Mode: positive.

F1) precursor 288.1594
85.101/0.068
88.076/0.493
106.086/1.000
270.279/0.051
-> The ion is C17H22NO3+. (p = 0.94). Retention 8.5 min.
Peak formulas, by exact mass: 85.101 C6H13+; 88.076 C4H10NO+; 106.086 C4H12NO2+

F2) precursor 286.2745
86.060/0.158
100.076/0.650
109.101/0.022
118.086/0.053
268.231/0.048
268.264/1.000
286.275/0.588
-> The ion is C17H36NO2+. (p = 1.00). Retention 8.6 min.
Peak formulas, by exact mass: 86.060 C4H8NO+; 100.076 C5H10NO+; 118.086 C5H12NO2+; 268.264 C17H34NO+ loss of H2O; 286.275 precursor

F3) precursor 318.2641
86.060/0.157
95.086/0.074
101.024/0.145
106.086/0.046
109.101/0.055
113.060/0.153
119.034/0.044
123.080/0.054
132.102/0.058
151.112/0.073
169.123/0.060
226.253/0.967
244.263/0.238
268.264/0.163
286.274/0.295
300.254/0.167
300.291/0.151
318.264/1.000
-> The ion is C17H36NO4+. (p = 0.95). Retention 8.6 min.
Peak formulas, by exact mass: 86.060 C4H8NO+; 95.086 C7H11+; 101.024 C4H5O3+; 106.086 C4H12NO2+; 109.101 C8H13+; 113.060 C6H9O2+; 119.034 C4H7O4+; 132.102 C6H14NO2+; 151.112 C10H15O+; 169.123 C10H17O2+; 226.253 C15H32N+ loss of C2H4O4; 244.263 C15H34NO+ loss of C2H2O3; 300.254 C17H34NO3+ loss of H2O; 318.264 precursor

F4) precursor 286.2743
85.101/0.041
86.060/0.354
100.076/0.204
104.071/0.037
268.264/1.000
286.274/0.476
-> Ion C17H36NO2+, likely [M+H]+ of C17H35NO2; structure open. (p = 0.90). Retention 8.4 min.
Peak formulas, by exact mass: 85.101 C6H13+; 86.060 C4H8NO+; 100.076 C5H10NO+; 268.264 C17H34NO+ loss of H2O; 286.274 precursor

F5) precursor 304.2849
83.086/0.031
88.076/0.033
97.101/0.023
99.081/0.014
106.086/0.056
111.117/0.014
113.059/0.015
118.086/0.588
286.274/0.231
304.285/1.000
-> The ion is C17H38NO3+. (p = 0.99). Retention 7.6 min.
Peak formulas, by exact mass: 83.086 C6H11+; 88.076 C4H10NO+; 106.086 C4H12NO2+; 118.086 C5H12NO2+; 286.274 C17H36NO2+ loss of H2O; 304.285 precursor
Ranked candidates for C17H37NO3 [M+H]+: CCCCCCCCCCC(O)CCN(CCO)CCO (in silico) (0.06); CCCCCCCCCCCC(O)CN(CCO)CCO (in silico) (0.06); something else (0.88)

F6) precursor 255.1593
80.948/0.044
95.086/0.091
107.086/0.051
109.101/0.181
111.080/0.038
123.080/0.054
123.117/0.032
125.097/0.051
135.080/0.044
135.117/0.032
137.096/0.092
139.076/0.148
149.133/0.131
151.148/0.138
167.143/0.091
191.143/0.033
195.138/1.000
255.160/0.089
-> The ion is C14H23O4+. (p = 0.99). Retention 8.4 min.
Peak formulas, by exact mass: 95.086 C7H11+; 107.086 C8H11+; 109.101 C8H13+; 125.097 C8H13O+; 135.080 C9H11O+; 137.096 C9H13O+; 139.076 C8H11O2+; 149.133 C11H17+; 151.148 C11H19+; 167.143 C11H19O+ loss of C3H4O3; 195.138 C12H19O2+ loss of C2H4O2; 255.160 precursor

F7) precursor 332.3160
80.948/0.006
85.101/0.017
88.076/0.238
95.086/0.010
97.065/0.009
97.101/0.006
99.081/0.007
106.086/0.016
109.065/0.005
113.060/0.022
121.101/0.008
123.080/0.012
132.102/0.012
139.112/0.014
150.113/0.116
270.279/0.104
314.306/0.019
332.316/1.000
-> The ion is C19H42NO3+. (p = 0.98). Retention 8.2 min.
Peak formulas, by exact mass: 85.101 C6H13+; 88.076 C4H10NO+; 95.086 C7H11+; 106.086 C4H12NO2+; 113.060 C6H9O2+; 132.102 C6H14NO2+; 139.112 C9H15O+; 150.113 C6H16NO3+; 270.279 C17H36NO+ loss of C2H6O2; 314.306 C19H40NO2+ loss of H2O; 332.316 precursor

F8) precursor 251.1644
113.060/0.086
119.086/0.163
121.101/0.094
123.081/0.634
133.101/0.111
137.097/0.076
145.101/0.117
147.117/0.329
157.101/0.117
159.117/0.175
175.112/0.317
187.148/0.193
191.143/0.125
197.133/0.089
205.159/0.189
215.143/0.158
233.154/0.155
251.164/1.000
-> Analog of Damsin (C=C1C(=O)OC2C1CCC(C)C1CCC(=O)C12C); mass difference +2.0157, +H2. That gives C15H22O3 ([M+H]+). The scaffold is a hypothesis. Retention 8.3 min.
Peak formulas, by exact mass: 119.086 C9H11+; 121.101 C9H13+; 133.101 C10H13+; 137.097 C9H13O+; 145.101 C11H13+; 147.117 C11H15+; 157.101 C12H13+ loss of C3H10O3; 159.117 C12H15+ loss of C3H8O3; 175.112 C12H15O+ loss of C3H8O2; 187.148 C14H19+ loss of CH2O2 + H2O; 191.143 C13H19O+ loss of C2H4O2; 197.133 C15H17+ loss of 3 H2O; 205.159 C14H21O+ loss of CH2O2; 215.143 C15H19O+ loss of 2 H2O; 233.154 C15H21O2+ loss of H2O; 251.164 precursor

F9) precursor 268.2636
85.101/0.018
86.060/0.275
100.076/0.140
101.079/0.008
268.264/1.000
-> The ion is C17H34NO+. (p = 1.00). Retention 8.7 min.
Peak formulas, by exact mass: 85.101 C6H13+; 86.060 C4H8NO+; 100.076 C5H10NO+; 268.264 precursor
Ranked candidates for C17H33NO [M+H]+: 1-tridecylpyrrolidin-2-one, CCCCCCCCCCCCCN1CCCC1=O (0.12); something else (0.88)

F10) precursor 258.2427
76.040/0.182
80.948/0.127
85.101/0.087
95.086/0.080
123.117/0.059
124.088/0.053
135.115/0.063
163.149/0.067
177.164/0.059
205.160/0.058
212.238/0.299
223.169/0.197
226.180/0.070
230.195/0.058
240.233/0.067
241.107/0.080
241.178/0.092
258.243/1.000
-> The ion is C15H32NO2+. (p = 0.98). Retention 8.6 min.
Peak formulas, by exact mass: 76.040 C2H6NO2+; 85.101 C6H13+; 95.086 C7H11+; 123.117 C9H15+; 163.149 C12H19+ loss of C3H13NO2; 177.164 C13H21+ loss of C2H11NO2; 212.238 C14H30N+ loss of CH2O2; 240.233 C15H30NO+ loss of H2O; 258.243 precursor
Ranked candidates for C15H31NO2 [M+H]+: 2-(tridecylamino)acetic acid, CCCCCCCCCCCCCNCC(=O)O (0.11); something else (0.89)

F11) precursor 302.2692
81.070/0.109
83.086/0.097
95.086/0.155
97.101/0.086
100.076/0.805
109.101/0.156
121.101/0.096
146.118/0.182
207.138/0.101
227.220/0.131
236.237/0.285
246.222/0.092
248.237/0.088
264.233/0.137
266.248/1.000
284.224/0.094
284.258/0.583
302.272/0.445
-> Formula C17H35NO3 ([M+H]+), rings plus double bonds: 1. No structure assigned. Retention 7.9 min.
Peak formulas, by exact mass: 81.070 C6H9+; 83.086 C6H11+; 95.086 C7H11+; 97.101 C7H13+; 100.076 C5H10NO+; 109.101 C8H13+; 121.101 C9H13+; 146.118 C7H16NO2+; 236.237 C16H30N+ loss of CH6O3; 248.237 C17H30N+ loss of 3 H2O; 266.248 C17H32NO+ loss of 2 H2O; 284.258 C17H34NO2+ loss of H2O; 302.272 precursor

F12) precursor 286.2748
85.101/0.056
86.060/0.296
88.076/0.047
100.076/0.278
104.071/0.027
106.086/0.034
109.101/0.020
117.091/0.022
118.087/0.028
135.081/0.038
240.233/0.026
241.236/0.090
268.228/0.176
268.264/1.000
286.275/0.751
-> Ion C17H36NO2+, likely [M+H]+ of C17H35NO2; structure open. (p = 0.86). Retention 8.2 min.
Peak formulas, by exact mass: 85.101 C6H13+; 86.060 C4H8NO+; 88.076 C4H10NO+; 100.076 C5H10NO+; 268.264 C17H34NO+ loss of H2O; 286.275 precursor

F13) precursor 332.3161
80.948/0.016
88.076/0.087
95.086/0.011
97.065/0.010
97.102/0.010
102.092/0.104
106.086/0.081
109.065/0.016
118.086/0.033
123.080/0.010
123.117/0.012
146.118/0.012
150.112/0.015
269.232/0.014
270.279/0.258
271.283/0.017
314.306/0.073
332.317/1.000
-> The ion is C19H42NO3+. (p = 0.97). Retention 8.4 min.
Peak formulas, by exact mass: 95.086 C7H11+; 109.065 C7H9O+; 123.117 C9H15+; 150.112 C6H16NO3+; 270.279 C17H36NO+ loss of C2H6O2; 314.306 C19H40NO2+ loss of H2O; 332.317 precursor

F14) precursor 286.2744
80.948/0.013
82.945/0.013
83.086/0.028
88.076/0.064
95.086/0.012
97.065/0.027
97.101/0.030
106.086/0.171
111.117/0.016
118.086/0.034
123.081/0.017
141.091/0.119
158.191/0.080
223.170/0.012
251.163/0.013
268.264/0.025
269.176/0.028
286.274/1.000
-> The ion is C17H36NO2+. (p = 0.99). Retention 7.8 min.
Peak formulas, by exact mass: 83.086 C6H11+; 88.076 C4H10NO+; 95.086 C7H11+; 97.065 C6H9O+; 97.101 C7H13+; 106.086 C4H12NO2+; 111.117 C8H15+; 118.086 C5H12NO2+; 141.091 C8H13O2+; 158.191 C10H24N+; 268.264 C17H34NO+ loss of H2O; 286.274 precursor

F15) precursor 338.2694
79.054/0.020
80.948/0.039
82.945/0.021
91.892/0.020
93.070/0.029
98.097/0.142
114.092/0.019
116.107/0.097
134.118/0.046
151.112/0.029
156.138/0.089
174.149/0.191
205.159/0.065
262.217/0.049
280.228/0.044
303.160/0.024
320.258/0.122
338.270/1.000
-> Ion C20H36NO3+, likely [M+H]+ of C20H35NO3; structure open. (p = 0.95). Retention 7.6 min.
Peak formulas, by exact mass: 79.054 C6H7+; 93.070 C7H9+; 98.097 C6H12N+; 114.092 C6H12NO+; 116.107 C6H14NO+; 134.118 C6H16NO2+; 151.112 C10H15O+; 156.138 C9H18NO+; 174.149 C9H20NO2+; 205.159 C14H21O+; 262.217 C17H28NO+ loss of C3H8O2; 280.228 C17H30NO2+ loss of C3H6O; 338.270 precursor

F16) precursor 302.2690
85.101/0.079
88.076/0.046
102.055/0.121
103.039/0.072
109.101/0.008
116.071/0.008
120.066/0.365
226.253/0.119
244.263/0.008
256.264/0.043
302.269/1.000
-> Ion C17H36NO3+, likely [M+H]+ of C17H35NO3; structure open. (p = 0.92). Retention 8.5 min.
Peak formulas, by exact mass: 85.101 C6H13+; 88.076 C4H10NO+; 102.055 C4H8NO2+; 103.039 C4H7O3+; 120.066 C4H10NO3+; 226.253 C15H32N+ loss of C2H4O3; 256.264 C16H34NO+ loss of CH2O2; 302.269 precursor

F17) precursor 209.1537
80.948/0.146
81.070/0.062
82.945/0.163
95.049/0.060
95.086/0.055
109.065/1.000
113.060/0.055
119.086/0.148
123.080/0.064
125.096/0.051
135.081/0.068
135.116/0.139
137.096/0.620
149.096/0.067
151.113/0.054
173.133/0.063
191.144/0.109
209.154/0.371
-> The ion is C13H21O2+. (p = 1.00). Retention 8.3 min.
Peak formulas, by exact mass: 81.070 C6H9+; 95.049 C6H7O+; 95.086 C7H11+; 109.065 C7H9O+; 113.060 C6H9O2+ loss of C7H12; 119.086 C9H11+ loss of C4H10O2; 125.096 C8H13O+ loss of C5H8O; 135.081 C9H11O+ loss of C4H10O; 135.116 C10H15+ loss of C3H6O2; 137.096 C9H13O+ loss of C4H8O; 149.096 C10H13O+ loss of C3H8O; 151.113 C10H15O+ loss of C3H6O; 173.133 C13H17+ loss of 2 H2O; 191.144 C13H19O+ loss of H2O; 209.154 precursor

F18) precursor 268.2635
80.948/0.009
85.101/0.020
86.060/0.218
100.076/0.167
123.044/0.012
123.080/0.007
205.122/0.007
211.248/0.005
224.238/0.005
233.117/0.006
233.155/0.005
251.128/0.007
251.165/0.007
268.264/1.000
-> The ion is C17H34NO+. (p = 1.00). Retention 8.5 min.
Peak formulas, by exact mass: 85.101 C6H13+; 86.060 C4H8NO+; 100.076 C5H10NO+; 268.264 precursor

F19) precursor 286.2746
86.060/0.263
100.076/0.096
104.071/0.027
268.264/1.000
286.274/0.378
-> Ion C17H36NO2+, likely [M+H]+ of C17H35NO2; structure open. (p = 0.89). Retention 8.7 min.
Peak formulas, by exact mass: 86.060 C4H8NO+; 100.076 C5H10NO+; 268.264 C17H34NO+ loss of H2O; 286.274 precursor

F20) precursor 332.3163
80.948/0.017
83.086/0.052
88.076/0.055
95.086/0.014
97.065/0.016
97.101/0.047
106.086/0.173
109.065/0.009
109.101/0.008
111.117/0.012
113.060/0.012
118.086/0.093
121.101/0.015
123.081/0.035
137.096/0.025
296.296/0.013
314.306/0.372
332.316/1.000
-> Ion C19H42NO3+, likely [M+H]+ of C19H41NO3; structure open. (p = 0.73). Retention 7.8 min.
Peak formulas, by exact mass: 83.086 C6H11+; 88.076 C4H10NO+; 97.065 C6H9O+; 97.101 C7H13+; 106.086 C4H12NO2+; 118.086 C5H12NO2+; 137.096 C9H13O+; 314.306 C19H40NO2+ loss of H2O; 332.316 precursor

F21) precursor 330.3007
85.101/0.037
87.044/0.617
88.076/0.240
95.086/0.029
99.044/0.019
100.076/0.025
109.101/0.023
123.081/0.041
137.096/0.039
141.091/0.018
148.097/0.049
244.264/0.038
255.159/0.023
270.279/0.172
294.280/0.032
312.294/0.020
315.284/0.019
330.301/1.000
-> The ion is C19H40NO3+. (p = 0.98). Retention 8.8 min.
Peak formulas, by exact mass: 85.101 C6H13+; 87.044 C4H7O2+; 88.076 C4H10NO+; 95.086 C7H11+; 100.076 C5H10NO+; 137.096 C9H13O+; 148.097 C6H14NO3+; 244.264 C15H34NO+ loss of C4H6O2; 270.279 C17H36NO+ loss of C2H4O2; 294.280 C19H36NO+ loss of 2 H2O; 330.301 precursor
Ranked candidates for C19H39NO3 [M+H]+: CCCCCCCCCCCCCN(CCO)CCOC(C)=O (in silico) (0.14); something else (0.86)

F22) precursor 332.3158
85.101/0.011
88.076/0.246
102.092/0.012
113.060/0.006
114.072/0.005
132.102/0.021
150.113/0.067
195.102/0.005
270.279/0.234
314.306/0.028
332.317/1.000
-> Ion C19H42NO3+, likely [M+H]+ of C19H41NO3; structure open. (p = 0.84). Retention 8.5 min.
Peak formulas, by exact mass: 85.101 C6H13+; 88.076 C4H10NO+; 102.092 C5H12NO+; 132.102 C6H14NO2+; 150.113 C6H16NO3+; 270.279 C17H36NO+ loss of C2H6O2; 314.306 C19H40NO2+ loss of H2O; 332.317 precursor
Ranked candidates: CCCCCCCCCCCCCN(CCO)CCOCCO as [M+H]+ (in silico) (0.19); tris(2-hydroxyethyl)-tridecylazanium, CCCCCCCCCCCCC[N+](CCO)(CCO)CCO as [M]+ (0.08); something else (0.73)

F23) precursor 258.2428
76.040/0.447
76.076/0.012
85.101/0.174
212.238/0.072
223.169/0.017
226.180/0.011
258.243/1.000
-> Ion C15H32NO2+, likely [M+H]+ of C15H31NO2; structure open. (p = 0.95). Retention 8.8 min.
Peak formulas, by exact mass: 76.040 C2H6NO2+; 85.101 C6H13+; 212.238 C14H30N+ loss of CH2O2; 258.243 precursor
Ranked candidates for C15H31NO2 [M+H]+: 2-(tridecylamino)acetic acid, CCCCCCCCCCCCCNCC(=O)O (0.21); something else (0.79)

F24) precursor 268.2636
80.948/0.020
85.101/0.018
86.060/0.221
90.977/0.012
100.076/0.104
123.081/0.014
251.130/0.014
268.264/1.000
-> The ion is C17H34NO+. (p = 1.00). Retention 8.8 min.
Peak formulas, by exact mass: 85.101 C6H13+; 86.060 C4H8NO+; 100.076 C5H10NO+; 268.264 precursor
Ranked candidates for C17H33NO [M+H]+: 1-tridecylpyrrolidin-2-one, CCCCCCCCCCCCCN1CCCC1=O (0.12); something else (0.88)

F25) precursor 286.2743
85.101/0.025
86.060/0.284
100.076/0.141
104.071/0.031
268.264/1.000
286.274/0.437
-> The ion is C17H36NO2+. (p = 1.00). Retention 8.5 min.
Peak formulas, by exact mass: 86.060 C4H8NO+; 100.076 C5H10NO+; 268.264 C17H34NO+ loss of H2O; 286.274 precursor

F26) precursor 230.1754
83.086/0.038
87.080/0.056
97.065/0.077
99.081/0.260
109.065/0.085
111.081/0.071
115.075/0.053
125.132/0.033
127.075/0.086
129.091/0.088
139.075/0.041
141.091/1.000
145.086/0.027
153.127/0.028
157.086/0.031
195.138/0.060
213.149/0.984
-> Ion C12H24NO3+, likely [M+NH4]+ of C12H20O3; structure open. (p = 0.94). Retention 8.6 min.
Peak formulas, by exact mass: 87.080 C5H11O+; 97.065 C6H9O+; 99.081 C6H11O+; 109.065 C7H9O+; 111.081 C7H11O+; 115.075 C6H11O2+; 127.075 C7H11O2+; 129.091 C7H13O2+; 141.091 C8H13O2+ loss of C4H11NO; 195.138 C12H19O2+ loss of H2O + NH3; 213.149 C12H21O3+ loss of NH3

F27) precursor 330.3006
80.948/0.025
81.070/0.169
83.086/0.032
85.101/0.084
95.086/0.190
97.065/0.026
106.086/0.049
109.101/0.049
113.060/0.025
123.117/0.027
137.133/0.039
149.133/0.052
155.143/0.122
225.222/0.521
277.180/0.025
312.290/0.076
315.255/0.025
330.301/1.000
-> Ion C19H40NO3+, likely [M+H]+ of C19H39NO3; structure open. (p = 0.83). Retention 8.0 min.
Peak formulas, by exact mass: 81.070 C6H9+; 83.086 C6H11+; 85.101 C6H13+; 95.086 C7H11+; 97.065 C6H9O+; 106.086 C4H12NO2+; 109.101 C8H13+; 113.060 C6H9O2+; 123.117 C9H15+; 137.133 C10H17+; 149.133 C11H17+; 155.143 C10H19O+; 225.222 C15H29O+; 312.290 C19H38NO2+ loss of H2O; 330.301 precursor

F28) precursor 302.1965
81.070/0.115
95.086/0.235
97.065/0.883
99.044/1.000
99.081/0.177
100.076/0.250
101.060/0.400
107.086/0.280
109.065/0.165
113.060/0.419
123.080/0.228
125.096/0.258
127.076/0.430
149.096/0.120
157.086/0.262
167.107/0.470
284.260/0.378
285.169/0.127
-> The ion is C15H28NO5+. (p = 0.98). Retention 7.6 min.
Peak formulas, by exact mass: 81.070 C6H9+; 95.086 C7H11+; 97.065 C6H9O+; 99.044 C5H7O2+; 99.081 C6H11O+; 101.060 C5H9O2+; 107.086 C8H11+; 109.065 C7H9O+; 113.060 C6H9O2+; 125.096 C8H13O+; 127.076 C7H11O2+; 149.096 C10H13O+; 157.086 C8H13O3+; 167.107 C10H15O2+; 285.169 C15H25O5+ loss of NH3

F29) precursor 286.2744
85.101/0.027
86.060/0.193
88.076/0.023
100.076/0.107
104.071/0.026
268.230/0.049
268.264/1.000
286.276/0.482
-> Ion C17H36NO2+, likely [M+H]+ of C17H35NO2; structure open. (p = 0.89). Retention 8.8 min.
Peak formulas, by exact mass: 86.060 C4H8NO+; 100.076 C5H10NO+; 268.264 C17H34NO+ loss of H2O; 286.276 precursor

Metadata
Source given for the study: Ocean Environmental Samples
Mass spectrometer: Q Exactive
Study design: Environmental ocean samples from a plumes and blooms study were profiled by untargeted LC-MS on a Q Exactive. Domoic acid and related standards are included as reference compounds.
Method: Q Exactive LC-MS
Project: 220420 PlumesBlooms EnvMetabOrbi
